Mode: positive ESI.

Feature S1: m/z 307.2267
strong (>30%): 109.0651 [C7H9O+] 165.1275 [C11H17O+] 289.2161 [C19H29O2+ (H2O lost)]
medium (5-30%): 81.0705 [C6H9+] 93.0704 [C7H9+] 95.0859 [C7H11+] 107.0860 [C8H11+] 163.1117 [C11H15O+] 261.2214 [C18H29O+ (CH2O2 lost)] 307.2267 [C19H31O3+ precursor]
Assignment: Composition C19H31O3+; not identified further. Confidence 1.00. Eluted at 499 s.
Candidates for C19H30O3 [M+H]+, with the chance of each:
- 9-(3-methyl-5-pentylfuran-2-yl)non-8-enoic acid, CCCCCc1cc(C)c(C=CCCCCCCC(=O)O)o1 17%
- not listed 83%

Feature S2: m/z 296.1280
strong (>30%): 267.0887 [C16H13NO3+•] 296.1283 [C18H18NO3+ precursor]
medium (5-30%): 183.0681 [C12H9NO+•] 239.0937 [C15H13NO2+•] 268.0974 [C16H14NO3+ (C2H4 lost)]
weak (<5%): 60.0792 102.9587 103.9853 137.0641 203.0941
Assignment: Likely formula C18H17NO3 ([M+H]+, ion C18H18NO3+). Confidence 0.72. Eluted at 505 s.

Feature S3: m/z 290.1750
strong (>30%): 122.0602 [C7H8NO+] 154.0496 [C7H8NO3+] 244.1693 [C16H22NO+ (CH2O2 lost)]
medium (5-30%): 73.0651 [C4H9O+] 107.0854 [C8H11+] 131.0849 [C10H11+] 135.1169 [C10H15+] 168.0648 [C8H10NO3+] 187.1477 [C14H19+] 290.1768 [C17H24NO3+ precursor]
Assignment: Composition C17H24NO3+; not identified further. Confidence 1.00. Eluted at 507 s.

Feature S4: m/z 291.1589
strong (>30%): 117.0702 [C9H9+] 145.0647 [C10H9O+] 173.0597 [C11H9O2+]
medium (5-30%): 103.0544 [C8H7+] 129.0698 [C10H9+] 131.0483 [C9H7O+] 217.0860 [C13H13O3+ (C4H10O lost)] 240.7803
weak (<5%): 81.0702 [C6H9+] 105.0698 [C8H9+]
Assignment: Likely formula C17H22O4 ([M+H]+, ion C17H23O4+). Confidence 0.89. Eluted at 512 s.

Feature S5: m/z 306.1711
strong (>30%): 207.0916 [C14H11N2+ (C4H9N3 lost)]
medium (5-30%): 180.0806 [C13H10N+] 190.0651 [C14H8N+] 206.0833 [C14H10N2+•] 235.0981 [C14H11N4+ (C4H9N lost)]
weak (<5%): 84.0813 196.0751 205.0757 220.0770
Assignment: Ion formula probably C18H20N5+. Confidence 0.84. Eluted at 520 s.

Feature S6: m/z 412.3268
strong (>30%): 89.0602 [C4H9O2+] 133.0862 [C6H13O3+]
medium (5-30%): 57.0706 [C4H9+] 71.0861 [C5H11+] 74.0970 131.9892 177.1119 [C8H17O4+] 218.8304 303.3206 354.8808
Assignment: Likely formula C20H42O7 ([M+NH4]+, ion C20H46NO7+). Class: Organooxygen compounds. Confidence 0.95. Eluted at 538 s.
Candidates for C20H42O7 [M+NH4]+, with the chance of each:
- CCCCCCCCOCCOCCOCCOCCOCCOCCO 47%
- CCCCC(CC)COCCOCCOCCOCCOCCOCCO 4%
- not listed 49%

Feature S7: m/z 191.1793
strong (>30%): 107.0859 [C8H11+ (C6H12 lost)] 135.1168 [C10H15+ (C4H8 lost)]
medium (5-30%): 57.0704 [C4H9+] 69.0703 [C5H9+] 83.0857 [C6H11+] 119.0855 [C9H11+ (C5H12 lost)] 121.1013 [C9H13+ (C5H10 lost)] 149.1323 [C11H17+ (C3H6 lost)] 167.9767 191.1795 [C14H23+ precursor]
Assignment: Composition C14H23+; not identified further. Confidence 1.00. Eluted at 543 s.

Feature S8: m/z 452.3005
strong (>30%): 74.0970 [C4H12N+] 173.0597 [C11H9O2+]
medium (5-30%): 57.0705 [C4H9+] 89.0602 117.0698 [C9H9+] 133.0860 145.0649 [C10H9O+] 207.1589 [C10H23O4+] 217.0860 [C13H13O3+]
weak (<5%): 151.0969 [C6H15O4+]
Assignment: Formula only (level 4): ion C25H42NO6+; adduct uncertain. Eluted at 548 s.

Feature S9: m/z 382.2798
strong (>30%): 74.0970
medium (5-30%): 57.0705 [C4H9+] 59.0498 [C3H7O+] 89.0602 [C4H9O2+] 103.0389 [C4H7O3+] 121.0858 [C5H13O3+] 133.0858 [C6H13O3+] 207.1225 [C9H19O5+] 257.1910
weak (<5%): 71.0860 [C5H11+]
Assignment: Composition C18H40NO7+; not identified further. Confidence 0.99. Eluted at 548 s.

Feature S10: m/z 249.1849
strong (>30%): 119.0858 [C9H11+] 133.1013 [C10H13+] 175.1482 [C13H19+ (C3H6O2 lost)] 249.1849 [C16H25O2+ precursor]
medium (5-30%): 59.0499 69.0705 [C5H9+] 121.1015 [C9H13+] 147.1168 [C11H15+] 189.1638 [C14H21+ (C2H4O2 lost)] 231.1744 [C16H23O+ (H2O lost)]
Assignment: Level 3: related to the [M+H-H2O]+ ion of Walleminone, C=C1CC(O)C(O)C(C)C(=O)CC2C1CC2(C)C, with +CH2 (+14.0157 Da). That gives C16H25O2+. Likely change: one more CH2 (methylated form or homolog). The scaffold is a hypothesis. Eluted at 551 s.

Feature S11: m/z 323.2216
strong (>30%): 323.2214 [C19H31O4+ precursor]
medium (5-30%): 57.0706 [C4H9+] 81.0706 [C6H9+] 93.0703 [C7H9+] 107.0857 [C8H11+] 109.1012 [C8H13+] 277.2169 [C18H29O2+ (CH2O2 lost)] 303.3146 303.3483 305.2113 [C19H29O3+ (H2O lost)]
Assignment: Composition C19H31O4+; not identified further. Confidence 0.95. Eluted at 553 s.

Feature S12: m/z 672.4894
strong (>30%): 59.0499 [C3H7O+]
medium (5-30%): 57.0343 [C3H5O+] 69.0706 [C5H9+] 97.0652 [C6H9O+] 115.0755 [C6H11O2+] 117.0915 [C6H13O2+] 303.3183
weak (<5%): 97.9986 168.8976 388.7224
Assignment: Likely formula C33H66O12 ([M+NH4]+, ion C33H70NO12+). Class: Organooxygen compounds. Confidence 0.94. Eluted at 554 s.
Candidates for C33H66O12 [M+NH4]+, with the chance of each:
- CC(O)COC(C)COC(C)COC(C)COC(C)COC(C)COC(C)COC(C)COC(C)COC(C)COCC1CO1 (in silico) 8%
- CC(CO)OCC(C)OCC(C)OCC(C)OCC(C)OCC(C)OCC(C)OCC(C)OCC(C)OCC(C)OCC1CO1 (in silico) 3%
- not listed 89%

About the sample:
Source given for the study: environmental samples
Mass spectrometer: Q Exactive HF
Preparation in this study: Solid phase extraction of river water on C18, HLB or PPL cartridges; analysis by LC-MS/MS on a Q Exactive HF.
Extract: C18 solid phase extraction
Material: river water dissolved organic matter
Project: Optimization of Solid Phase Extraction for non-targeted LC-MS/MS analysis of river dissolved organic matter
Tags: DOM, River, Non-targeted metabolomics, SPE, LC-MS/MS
